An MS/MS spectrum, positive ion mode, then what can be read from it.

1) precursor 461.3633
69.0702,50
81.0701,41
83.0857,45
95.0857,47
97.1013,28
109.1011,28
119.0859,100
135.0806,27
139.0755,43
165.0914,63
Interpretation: The ion is C29H49O4+. Confidence 0.92. RT = 6.4 min.
Annotated peaks: 165.0914 = C10H13O2+ | 139.0755 = C8H11O2+ | 135.0806 = C9H11O+ | 119.0859 = C9H11+ | 109.1011 = C8H13+ | 97.1013 = C7H13+ | 95.0857 = C7H11+ | 83.0857 = C6H11+ | 81.0701 = C6H9+ | 69.0702 = C5H9+

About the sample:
Source: Rattus norvegicus
MS platform: Q Exactive
Study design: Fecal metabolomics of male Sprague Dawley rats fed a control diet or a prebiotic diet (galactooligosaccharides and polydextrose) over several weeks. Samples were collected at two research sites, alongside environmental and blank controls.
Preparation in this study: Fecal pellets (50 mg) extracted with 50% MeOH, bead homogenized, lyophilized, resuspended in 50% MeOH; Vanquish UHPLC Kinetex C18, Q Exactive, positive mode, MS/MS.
Run details: material: feces
Data set: ONR RatStudy
